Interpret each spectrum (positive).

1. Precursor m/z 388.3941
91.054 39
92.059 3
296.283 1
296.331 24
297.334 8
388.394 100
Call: [M]+ of C27H50N: N-Benzyldimethylstearyl ammonium, CCCCCCCCCCCCCCCCCC[N+](C)(C)Cc1ccccc1, or an isomer much like it. Likely class: Benzene and substituted derivatives. (p = 0.96). Eluted at 593 s.
Peak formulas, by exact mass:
  91.054 = C7H7+
  296.331 = C20H42N+ (loss of C7H8)
  388.394 = precursor
Structure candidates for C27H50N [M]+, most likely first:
  N-Benzyldimethylstearyl ammonium, CCCCCCCCCCCCCCCCCC[N+](C)(C)Cc1ccccc1 96%
  not listed 4%

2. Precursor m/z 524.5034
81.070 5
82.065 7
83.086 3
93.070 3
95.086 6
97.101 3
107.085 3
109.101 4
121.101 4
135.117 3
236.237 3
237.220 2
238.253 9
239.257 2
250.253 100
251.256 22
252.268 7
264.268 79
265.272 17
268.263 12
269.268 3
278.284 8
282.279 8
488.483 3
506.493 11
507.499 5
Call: Fragments are those of a ceramide. Mass fits Cer 33:1;O2, C33H65NO3, as [M+H]+. Eluted at 588 s.
Peak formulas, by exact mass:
  81.070 = C6H9+
  82.065 = C5H8N+
  95.086 = C7H11+
  238.253 = C16H32N+
  250.253 = C17H32N+
  252.268 = C17H34N+
  264.268 = C18H34N+
  268.263 = C17H34NO+
  278.284 = C19H36N+
  282.279 = C18H36NO+
  506.493 = C33H64NO2+ (loss of H2O)

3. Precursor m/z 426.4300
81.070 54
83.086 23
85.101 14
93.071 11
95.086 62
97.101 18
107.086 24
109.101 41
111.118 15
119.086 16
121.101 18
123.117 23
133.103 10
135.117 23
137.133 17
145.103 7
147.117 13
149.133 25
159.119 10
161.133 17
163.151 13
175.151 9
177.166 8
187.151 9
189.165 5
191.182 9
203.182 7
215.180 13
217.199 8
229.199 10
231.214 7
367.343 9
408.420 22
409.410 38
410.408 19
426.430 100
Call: Ion formula C27H56NO2+; adduct and structure open. (p = 0.92). Eluted at 592 s.
Peak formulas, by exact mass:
  81.070 = C6H9+
  83.086 = C6H11+
  85.101 = C6H13+
  95.086 = C7H11+
  97.101 = C7H13+
  107.086 = C8H11+
  109.101 = C8H13+
  119.086 = C9H11+
  137.133 = C10H17+
  147.117 = C11H15+
  149.133 = C11H17+
  161.133 = C12H17+
  408.420 = C27H54NO+ (loss of H2O)
  426.430 = precursor

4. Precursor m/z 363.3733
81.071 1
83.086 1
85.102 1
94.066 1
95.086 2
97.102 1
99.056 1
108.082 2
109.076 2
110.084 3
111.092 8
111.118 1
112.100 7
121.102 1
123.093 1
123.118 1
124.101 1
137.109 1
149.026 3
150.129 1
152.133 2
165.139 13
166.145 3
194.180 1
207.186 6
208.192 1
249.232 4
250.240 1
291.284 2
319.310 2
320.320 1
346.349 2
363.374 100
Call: Ion formula C24H47N2+; adduct and structure open. (p = 0.93). Eluted at 596 s.
Peak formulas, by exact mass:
  81.071 = C6H9+
  83.086 = C6H11+
  85.102 = C6H13+
  94.066 = C6H8N+
  95.086 = C7H11+
  109.076 = C6H9N2+
  111.092 = C6H11N2+
  111.118 = C8H15+
  165.139 = C10H17N2+ (loss of C14H30)
  207.186 = C13H23N2+ (loss of C11H24)
  249.232 = C16H29N2+ (loss of C8H18)
  319.310 = C21H39N2+ (loss of C3H8)
  363.374 = precursor
Structure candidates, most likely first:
  2-[(7S)-octadecan-7-yl]-3-propyl-1H-imidazol-3-ium, CCCCCCCCCCCC(CCCCCC)c1[nH]cc[n+]1CCC as [M]+ 14%
  2,4,5-tris(2-methylhexan-2-yl)-1H-imidazole, CCCCC(C)(C)c1nc(C(C)(C)CCCC)c(C(C)(C)CCCC)[nH]1 as [M+H]+ 8%
  2-henicos-1-enyl-4,5-dihydro-1H-imidazole, CCCCCCCCCCCCCCCCCCCC=CC1=NCCN1 as [M+H]+ 3%
  not listed 75%

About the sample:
Organisms in the study include: Homo sapiens, Propionibacterium acnes
MS platform: Q Exactive
Preparation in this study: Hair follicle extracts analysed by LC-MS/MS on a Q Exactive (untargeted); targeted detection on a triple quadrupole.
Study: hair follicles propimycin detection
